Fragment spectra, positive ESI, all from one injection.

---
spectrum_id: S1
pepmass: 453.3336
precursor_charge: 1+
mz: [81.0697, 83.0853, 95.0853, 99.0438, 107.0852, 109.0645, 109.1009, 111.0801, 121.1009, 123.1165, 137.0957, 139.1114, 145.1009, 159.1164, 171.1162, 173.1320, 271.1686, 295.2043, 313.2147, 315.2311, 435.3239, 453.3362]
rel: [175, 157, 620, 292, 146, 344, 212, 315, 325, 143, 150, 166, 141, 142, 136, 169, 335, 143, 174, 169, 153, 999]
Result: Best ion formula, uncertain: C30H45O3+. Retention time: 432 s.
Assigned peaks: 453.3362 = C30H45O3+ precursor; 435.3239 = C30H43O2+ loss of H2O; 315.2311 = C21H31O2+; 313.2147 = C21H29O2+; 295.2043 = C21H27O+; 271.1686 = C18H23O2+; 173.1320 = C13H17+; 171.1162 = C13H15+; 159.1164 = C12H15+; 145.1009 = C11H13+; 139.1114 = C9H15O+; 137.0957 = C9H13O+; 123.1165 = C9H15+; 121.1009 = C9H13+; 111.0801 = C7H11O+; 109.1009 = C8H13+; 109.0645 = C7H9O+; 107.0852 = C8H11+; 99.0438 = C5H7O2+; 95.0853 = C7H11+; 83.0853 = C6H11+; 81.0697 = C6H9+
Possible structures for C30H46O4 [M+H-H2O]+ (probability): enoxolone, CC1(C(=O)O)CCC2(C)CCC3(C)C(=CC(=O)C4C5(C)CCC(O)C(C)(C)C5CCC43C)C2C1 0.10; other 0.90

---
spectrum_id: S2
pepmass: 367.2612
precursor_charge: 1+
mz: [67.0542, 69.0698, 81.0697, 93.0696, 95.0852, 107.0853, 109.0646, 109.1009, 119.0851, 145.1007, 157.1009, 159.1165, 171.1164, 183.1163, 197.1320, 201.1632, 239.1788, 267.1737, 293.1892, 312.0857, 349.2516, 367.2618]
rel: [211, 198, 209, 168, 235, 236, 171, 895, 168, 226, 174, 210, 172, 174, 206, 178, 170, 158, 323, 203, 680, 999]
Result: Ion formula C25H35O2+; adduct and structure open. Retention time: 433 s.
Assigned peaks: 367.2618 = C25H35O2+ precursor; 349.2516 = C25H33O+ loss of H2O; 293.1892 = C21H25O+ loss of C4H10O; 267.1737 = C19H23O+; 239.1788 = C18H23+; 201.1632 = C15H21+; 197.1320 = C15H17+; 183.1163 = C14H15+; 171.1164 = C13H15+; 159.1165 = C12H15+; 157.1009 = C12H13+; 145.1007 = C11H13+; 119.0851 = C9H11+; 109.1009 = C8H13+; 109.0646 = C7H9O+; 107.0853 = C8H11+; 95.0852 = C7H11+; 93.0696 = C7H9+; 81.0697 = C6H9+; 69.0698 = C5H9+; 67.0542 = C5H7+

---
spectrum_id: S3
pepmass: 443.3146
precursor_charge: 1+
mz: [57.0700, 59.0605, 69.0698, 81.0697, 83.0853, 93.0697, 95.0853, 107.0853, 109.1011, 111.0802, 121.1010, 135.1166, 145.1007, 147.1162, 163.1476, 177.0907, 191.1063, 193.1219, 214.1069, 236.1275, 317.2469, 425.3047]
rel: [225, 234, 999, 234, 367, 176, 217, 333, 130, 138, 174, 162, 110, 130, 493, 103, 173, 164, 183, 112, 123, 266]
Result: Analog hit: Ergosterol peroxide | CC(C)C(C)C=CC(C)C1CCC2C1(C)CCC1C23C=CC2(CC(O)CCC12C)OO3 | [M+H]+ | delta +13.9793 | +O -H2. 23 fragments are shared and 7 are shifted. Likely C28H42O4, observed as [M+H]+. The link is tentative. Retention time: 434 s.
Assigned peaks: 425.3047 = C28H41O3+ loss of H2O; 191.1063 = C12H15O2+; 163.1476 = C12H19+; 147.1162 = C11H15+; 145.1007 = C11H13+; 135.1166 = C10H15+; 121.1010 = C9H13+; 111.0802 = C7H11O+; 109.1011 = C8H13+; 107.0853 = C8H11+; 95.0853 = C7H11+; 93.0697 = C7H9+; 83.0853 = C6H11+; 81.0697 = C6H9+; 69.0698 = C5H9+; 57.0700 = C4H9+

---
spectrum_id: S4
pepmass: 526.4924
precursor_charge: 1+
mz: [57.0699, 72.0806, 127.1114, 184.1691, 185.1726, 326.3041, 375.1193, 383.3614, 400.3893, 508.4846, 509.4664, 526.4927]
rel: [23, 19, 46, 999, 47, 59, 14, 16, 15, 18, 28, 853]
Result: C31H64N3O3+; most likely C31H63N3O3 as [M+H]+. No structure assigned. Retention time: 438 s.
Assigned peaks: 526.4927 = C31H64N3O3+ precursor; 326.3041 = C20H40NO2+; 184.1691 = C11H22NO+; 127.1114 = C8H15O+
Possible structures for C31H63N3O3 [M+H]+ (probability): CCCCCCCC(=O)NCCCNCCCCNC(=O)CCCCCCCCCCCCCCCO (in silico) 0.06; CCCCCCCCCCCCCC(O)CC(=O)NCCCCNCCCNC(=O)CCCCCCC (in silico) 0.04; other 0.90

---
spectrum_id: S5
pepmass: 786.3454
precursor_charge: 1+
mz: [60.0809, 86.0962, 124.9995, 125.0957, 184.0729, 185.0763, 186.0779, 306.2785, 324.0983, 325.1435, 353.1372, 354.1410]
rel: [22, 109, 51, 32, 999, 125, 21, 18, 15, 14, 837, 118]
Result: Unknown. Retention time: 440 s.

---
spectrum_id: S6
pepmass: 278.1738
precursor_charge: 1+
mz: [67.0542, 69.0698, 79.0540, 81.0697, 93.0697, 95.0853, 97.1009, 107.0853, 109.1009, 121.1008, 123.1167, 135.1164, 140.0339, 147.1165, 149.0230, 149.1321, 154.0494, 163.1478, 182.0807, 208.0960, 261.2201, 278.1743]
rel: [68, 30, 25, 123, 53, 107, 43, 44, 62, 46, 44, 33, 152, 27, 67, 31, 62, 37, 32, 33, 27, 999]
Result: C16H24NO3+; most likely C16H23NO3 as [M+H]+. No structure assigned. Retention time: 441 s.
Assigned peaks: 278.1743 = C16H24NO3+ precursor; 208.0960 = C11H14NO3+ loss of C5H10; 182.0807 = C9H12NO3+ loss of C7H12; 163.1478 = C12H19+; 154.0494 = C7H8NO3+; 149.1321 = C11H17+; 149.0230 = C8H5O3+; 147.1165 = C11H15+; 140.0339 = C6H6NO3+; 135.1164 = C10H15+; 123.1167 = C9H15+; 121.1008 = C9H13+; 109.1009 = C8H13+; 107.0853 = C8H11+; 97.1009 = C7H13+; 95.0853 = C7H11+; 93.0697 = C7H9+; 81.0697 = C6H9+; 79.0540 = C6H7+; 69.0698 = C5H9+; 67.0542 = C5H7+
Possible structures for C16H23NO3 [M+H]+ (probability): Cordypyridone B, C=CC1(C)CC(C)CC(C)C1c1c(O)ccn(O)c1=O 0.18; CC1CC(C)C2c3c(ccn(O)c3=O)OC(C)C2(C)C1 0.08; Asperpyridone A, COn1ccc2c(c1=O)C1C(C)CC(C)CC1C(C)O2 0.04; Hypocrellutin A, CC1CC(C)C2c3c(ccn(O)c3=O)OC(C)(C1)C2C 0.04; Methyl pyridoxatin, C=CC1CC(C)CC(C)C1c1c(O)ccn(OC)c1=O 0.03; other 0.63

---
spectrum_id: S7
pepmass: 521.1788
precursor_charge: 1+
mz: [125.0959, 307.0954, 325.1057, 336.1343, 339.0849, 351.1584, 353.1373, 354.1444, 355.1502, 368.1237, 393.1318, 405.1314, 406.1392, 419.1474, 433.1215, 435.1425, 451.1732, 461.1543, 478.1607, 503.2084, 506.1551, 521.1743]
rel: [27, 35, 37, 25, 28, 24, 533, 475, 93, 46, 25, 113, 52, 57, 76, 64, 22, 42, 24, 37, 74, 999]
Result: No confident match or formula. Retention time: 442 s.

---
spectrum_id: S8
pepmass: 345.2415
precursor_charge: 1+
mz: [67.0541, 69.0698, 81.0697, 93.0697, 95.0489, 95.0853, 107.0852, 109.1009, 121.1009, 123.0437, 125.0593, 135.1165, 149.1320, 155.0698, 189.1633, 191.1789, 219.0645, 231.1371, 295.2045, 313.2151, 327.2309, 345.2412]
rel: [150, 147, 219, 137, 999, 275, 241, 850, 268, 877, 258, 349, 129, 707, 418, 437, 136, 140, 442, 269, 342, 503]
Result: Ion formula C22H33O3+; adduct and structure open. Likely class: Prenol lipids. Retention time: 443 s.
Assigned peaks: 345.2412 = C22H33O3+ precursor; 327.2309 = C22H31O2+ loss of H2O; 313.2151 = C21H29O2+ loss of CH4O; 295.2045 = C21H27O+ loss of CH6O2; 231.1371 = C15H19O2+; 191.1789 = C14H23+; 189.1633 = C14H21+; 155.0698 = C8H11O3+; 149.1320 = C11H17+; 135.1165 = C10H15+; 125.0593 = C7H9O2+; 123.0437 = C7H7O2+; 121.1009 = C9H13+; 109.1009 = C8H13+; 107.0852 = C8H11+; 95.0853 = C7H11+; 95.0489 = C6H7O+; 93.0697 = C7H9+; 81.0697 = C6H9+; 69.0698 = C5H9+; 67.0541 = C5H7+

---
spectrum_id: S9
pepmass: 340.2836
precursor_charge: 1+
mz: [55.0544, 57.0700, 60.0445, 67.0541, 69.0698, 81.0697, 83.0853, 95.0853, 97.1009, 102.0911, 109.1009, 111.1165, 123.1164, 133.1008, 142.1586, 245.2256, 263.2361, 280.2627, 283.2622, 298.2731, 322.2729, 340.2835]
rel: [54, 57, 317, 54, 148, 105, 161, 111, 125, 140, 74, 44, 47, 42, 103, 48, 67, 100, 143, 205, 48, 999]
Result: C20H38NO3+; most likely C20H37NO3 as [M+H]+. No structure assigned. Retention time: 444 s.
Assigned peaks: 340.2835 = C20H38NO3+ precursor; 322.2729 = C20H36NO2+ loss of H2O; 298.2731 = C18H36NO2+ loss of C2H2O; 283.2622 = C18H35O2+ loss of C2H3NO; 280.2627 = C18H34NO+ loss of C2H4O2; 263.2361 = C18H31O+ loss of C2H7NO2; 245.2256 = C18H29+ loss of C2H9NO3; 142.1586 = C9H20N+; 133.1008 = C10H13+; 123.1164 = C9H15+; 111.1165 = C8H15+; 109.1009 = C8H13+; 102.0911 = C5H12NO+; 97.1009 = C7H13+; 95.0853 = C7H11+; 83.0853 = C6H11+; 81.0697 = C6H9+; 69.0698 = C5H9+; 67.0541 = C5H7+; 60.0445 = C2H6NO+; 57.0700 = C4H9+; 55.0544 = C4H7+

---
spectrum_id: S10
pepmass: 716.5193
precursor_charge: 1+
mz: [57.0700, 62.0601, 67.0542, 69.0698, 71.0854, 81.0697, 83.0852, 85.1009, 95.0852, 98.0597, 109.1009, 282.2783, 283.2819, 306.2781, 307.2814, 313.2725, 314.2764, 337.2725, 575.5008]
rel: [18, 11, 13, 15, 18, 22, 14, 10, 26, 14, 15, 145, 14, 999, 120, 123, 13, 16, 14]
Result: Ion formula C39H75NO8P+; adduct and structure open. Retention time: 444 s.
Assigned peaks: 313.2725 = C19H37O3+; 306.2781 = C20H36NO+; 282.2783 = C18H36NO+

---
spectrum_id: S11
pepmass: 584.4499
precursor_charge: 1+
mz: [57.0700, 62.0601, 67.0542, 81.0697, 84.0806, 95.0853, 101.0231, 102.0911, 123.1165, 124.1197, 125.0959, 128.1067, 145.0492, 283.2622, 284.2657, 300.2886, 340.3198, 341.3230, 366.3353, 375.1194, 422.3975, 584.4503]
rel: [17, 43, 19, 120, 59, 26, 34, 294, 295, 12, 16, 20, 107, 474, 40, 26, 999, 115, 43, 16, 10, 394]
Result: C33H62NO7+; most likely C33H61NO7 as [M+H]+. No structure assigned. Likely class: Fatty Acyls. Retention time: 446 s.
Assigned peaks: 584.4503 = C33H62NO7+ precursor; 366.3353 = C23H44NO2+; 340.3198 = C21H42NO2+; 283.2622 = C18H35O2+; 145.0492 = C6H9O4+; 123.1165 = C9H15+; 102.0911 = C5H12NO+; 84.0806 = C5H10N+; 81.0697 = C6H9+; 62.0601 = C2H8NO+
Possible structures for C33H61NO7 [M+H]+ (probability): CCCCCCCCCCCCCCCC(=O)OCCN1C(C)(C)CC(OC(=O)CCC(=O)OCCO)CC1(C)C (in silico) 0.19; other 0.81

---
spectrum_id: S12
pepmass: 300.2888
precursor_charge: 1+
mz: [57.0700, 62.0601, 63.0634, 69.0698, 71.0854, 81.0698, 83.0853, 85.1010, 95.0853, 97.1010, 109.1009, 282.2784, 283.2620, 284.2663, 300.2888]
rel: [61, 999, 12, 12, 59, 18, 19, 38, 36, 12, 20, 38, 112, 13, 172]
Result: Palmitoylethanolamide, C18H37NO2, [M+H]+, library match (level 2). SMILES CCCCCCCCCCCCCCCC(=O)NCCO Chain isomers are possible. Retention time: 446 s.
Assigned peaks: 300.2888 = C18H38NO2+ precursor; 283.2620 = C18H35O2+ loss of NH3; 282.2784 = C18H36NO+ loss of H2O; 109.1009 = C8H13+; 97.1010 = C7H13+; 95.0853 = C7H11+; 85.1010 = C6H13+; 83.0853 = C6H11+; 81.0698 = C6H9+; 71.0854 = C5H11+; 69.0698 = C5H9+; 62.0601 = C2H8NO+; 57.0700 = C4H9+

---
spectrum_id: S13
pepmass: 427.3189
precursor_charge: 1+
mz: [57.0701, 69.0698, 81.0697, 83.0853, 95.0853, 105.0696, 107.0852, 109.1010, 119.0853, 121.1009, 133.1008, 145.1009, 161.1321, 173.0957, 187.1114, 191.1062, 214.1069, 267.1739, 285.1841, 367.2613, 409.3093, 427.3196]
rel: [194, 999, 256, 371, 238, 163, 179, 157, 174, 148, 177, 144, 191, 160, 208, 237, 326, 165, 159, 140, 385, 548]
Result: Ion formula C28H43O3+; adduct and structure open. Likely class: Steroids and steroid derivatives. Retention time: 447 s.
Assigned peaks: 427.3196 = C28H43O3+ precursor; 409.3093 = C28H41O2+ loss of H2O; 367.2613 = C25H35O2+ loss of C3H8O; 285.1841 = C19H25O2+; 267.1739 = C19H23O+; 191.1062 = C12H15O2+; 187.1114 = C13H15O+; 173.0957 = C12H13O+; 161.1321 = C12H17+; 145.1009 = C11H13+; 133.1008 = C10H13+; 121.1009 = C9H13+; 119.0853 = C9H11+; 109.1010 = C8H13+; 107.0852 = C8H11+; 105.0696 = C8H9+; 95.0853 = C7H11+; 83.0853 = C6H11+; 81.0697 = C6H9+; 69.0698 = C5H9+; 57.0701 = C4H9+

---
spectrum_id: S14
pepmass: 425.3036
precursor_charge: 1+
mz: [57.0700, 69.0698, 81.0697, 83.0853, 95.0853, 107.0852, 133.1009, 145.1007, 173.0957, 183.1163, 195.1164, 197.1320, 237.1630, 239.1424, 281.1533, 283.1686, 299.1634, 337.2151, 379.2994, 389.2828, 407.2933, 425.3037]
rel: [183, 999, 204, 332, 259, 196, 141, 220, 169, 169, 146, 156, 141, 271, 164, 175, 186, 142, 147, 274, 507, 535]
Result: Ion formula C28H41O3+; adduct and structure open. Likely class: Steroids and steroid derivatives. Retention time: 447 s.
Assigned peaks: 425.3037 = C28H41O3+ precursor; 407.2933 = C28H39O2+ loss of H2O; 389.2828 = C28H37O+ loss of 2 H2O; 379.2994 = C27H39O+ loss of CH2O2; 337.2151 = C23H29O2+ loss of C5H12O; 299.1634 = C19H23O3+; 283.1686 = C19H23O2+; 281.1533 = C19H21O2+; 239.1424 = C17H19O+; 237.1630 = C18H21+; 197.1320 = C15H17+; 195.1164 = C15H15+; 183.1163 = C14H15+; 173.0957 = C12H13O+; 145.1007 = C11H13+; 133.1009 = C10H13+; 107.0852 = C8H11+; 95.0853 = C7H11+; 83.0853 = C6H11+; 81.0697 = C6H9+; 69.0698 = C5H9+; 57.0700 = C4H9+

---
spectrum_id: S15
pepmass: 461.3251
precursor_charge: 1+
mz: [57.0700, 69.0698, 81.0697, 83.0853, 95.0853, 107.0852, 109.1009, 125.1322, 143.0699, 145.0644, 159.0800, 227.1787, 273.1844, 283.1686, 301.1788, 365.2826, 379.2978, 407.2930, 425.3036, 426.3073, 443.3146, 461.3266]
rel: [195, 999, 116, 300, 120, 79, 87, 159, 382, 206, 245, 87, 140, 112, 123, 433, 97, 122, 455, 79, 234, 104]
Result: Ion formula C28H45O5+; adduct and structure open. Retention time: 448 s.
Assigned peaks: 461.3266 = C28H45O5+ precursor; 443.3146 = C28H43O4+ loss of H2O; 425.3036 = C28H41O3+ loss of 2 H2O; 407.2930 = C28H39O2+ loss of 3 H2O; 379.2978 = C27H39O+ loss of CH6O4; 365.2826 = C26H37O+ loss of C2H8O4; 301.1788 = C19H25O3+; 273.1844 = C18H25O2+; 227.1787 = C17H23+; 159.0800 = C11H11O+; 145.0644 = C10H9O+; 143.0699 = C7H11O3+; 125.1322 = C9H17+; 109.1009 = C8H13+; 107.0852 = C8H11+; 95.0853 = C7H11+; 83.0853 = C6H11+; 81.0697 = C6H9+; 69.0698 = C5H9+; 57.0700 = C4H9+

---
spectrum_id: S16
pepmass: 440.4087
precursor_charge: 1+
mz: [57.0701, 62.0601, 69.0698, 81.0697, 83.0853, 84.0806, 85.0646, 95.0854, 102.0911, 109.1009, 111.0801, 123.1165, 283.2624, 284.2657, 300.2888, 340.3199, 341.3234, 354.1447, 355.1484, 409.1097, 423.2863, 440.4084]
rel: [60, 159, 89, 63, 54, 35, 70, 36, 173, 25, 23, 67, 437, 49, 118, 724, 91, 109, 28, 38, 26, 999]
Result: C27H54NO3+; most likely C27H53NO3 as [M+H]+. No structure assigned. Retention time: 449 s.
Assigned peaks: 440.4084 = C27H54NO3+ precursor; 340.3199 = C21H42NO2+; 300.2888 = C18H38NO2+; 283.2624 = C18H35O2+; 123.1165 = C9H15+; 102.0911 = C5H12NO+; 95.0854 = C7H11+; 85.0646 = C5H9O+; 84.0806 = C5H10N+; 83.0853 = C6H11+; 81.0697 = C6H9+; 69.0698 = C5H9+; 62.0601 = C2H8NO+; 57.0701 = C4H9+
Possible structures for C27H53NO3 [M+H]+ (probability): CCCCCCCCCCCCCCCC(=O)OCCN1C(C)(C)CC(O)CC1(C)C (in silico) 0.20; other 0.80

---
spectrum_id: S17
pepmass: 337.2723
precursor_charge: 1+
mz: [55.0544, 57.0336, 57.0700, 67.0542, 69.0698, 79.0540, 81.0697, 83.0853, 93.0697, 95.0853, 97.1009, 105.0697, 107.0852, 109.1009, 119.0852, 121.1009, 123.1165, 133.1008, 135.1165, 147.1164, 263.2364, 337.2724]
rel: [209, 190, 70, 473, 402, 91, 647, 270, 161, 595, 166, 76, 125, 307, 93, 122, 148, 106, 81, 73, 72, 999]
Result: Ion formula C21H37O3+; adduct and structure open. Retention time: 450 s.
Assigned peaks: 337.2724 = C21H37O3+ precursor; 263.2364 = C18H31O+ loss of C3H6O2; 147.1164 = C11H15+; 135.1165 = C10H15+; 133.1008 = C10H13+; 123.1165 = C9H15+; 121.1009 = C9H13+; 119.0852 = C9H11+; 109.1009 = C8H13+; 107.0852 = C8H11+; 105.0697 = C8H9+; 97.1009 = C7H13+; 95.0853 = C7H11+; 93.0697 = C7H9+; 83.0853 = C6H11+; 81.0697 = C6H9+; 79.0540 = C6H7+; 69.0698 = C5H9+; 67.0542 = C5H7+; 57.0700 = C4H9+; 57.0336 = C3H5O+; 55.0544 = C4H7+

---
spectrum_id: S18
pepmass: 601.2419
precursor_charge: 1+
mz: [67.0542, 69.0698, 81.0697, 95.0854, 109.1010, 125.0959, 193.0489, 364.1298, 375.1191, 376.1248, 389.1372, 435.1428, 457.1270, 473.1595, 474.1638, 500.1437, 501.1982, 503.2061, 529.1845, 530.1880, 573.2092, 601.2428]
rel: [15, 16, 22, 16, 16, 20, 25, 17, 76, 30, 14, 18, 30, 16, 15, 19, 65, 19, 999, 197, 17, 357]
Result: Not annotated. Retention time: 450 s.

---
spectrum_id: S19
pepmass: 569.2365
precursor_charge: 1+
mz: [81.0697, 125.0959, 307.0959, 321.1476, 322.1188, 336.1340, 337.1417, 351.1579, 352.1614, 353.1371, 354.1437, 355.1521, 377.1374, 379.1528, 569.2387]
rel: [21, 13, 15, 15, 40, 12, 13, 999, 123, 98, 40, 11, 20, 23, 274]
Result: No confident match or formula. Retention time: 454 s.

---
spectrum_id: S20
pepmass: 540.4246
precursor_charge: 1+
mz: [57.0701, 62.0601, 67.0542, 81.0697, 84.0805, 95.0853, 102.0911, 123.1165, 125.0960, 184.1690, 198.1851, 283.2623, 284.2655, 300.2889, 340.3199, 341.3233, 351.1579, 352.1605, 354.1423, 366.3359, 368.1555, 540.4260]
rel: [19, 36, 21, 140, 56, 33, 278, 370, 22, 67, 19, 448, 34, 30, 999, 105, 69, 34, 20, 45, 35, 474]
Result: C31H58NO6+; most likely C31H57NO6 as [M+H]+. No structure assigned. Retention time: 456 s.
Assigned peaks: 540.4260 = C31H58NO6+ precursor; 366.3359 = C23H44NO2+; 340.3199 = C21H42NO2+; 283.2623 = C18H35O2+; 184.1690 = C11H22NO+; 123.1165 = C9H15+; 102.0911 = C5H12NO+; 84.0805 = C5H10N+; 81.0697 = C6H9+
Possible structures for C31H57NO6 [M+H]+ (probability): CCCCCCCCCCCCCCCC(=O)OCCN1C(C)(C)CC(OC(=O)CCC(=O)O)CC1(C)C (in silico) 0.23; other 0.77

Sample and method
Organism: Alternaria
Instrument: Q Exactive
Time: 3 weeks
Extract: ethyl acetate
Material: fungal culture extract
Method: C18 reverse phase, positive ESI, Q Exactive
Title: Chemical and Genetic Fungal Diversity
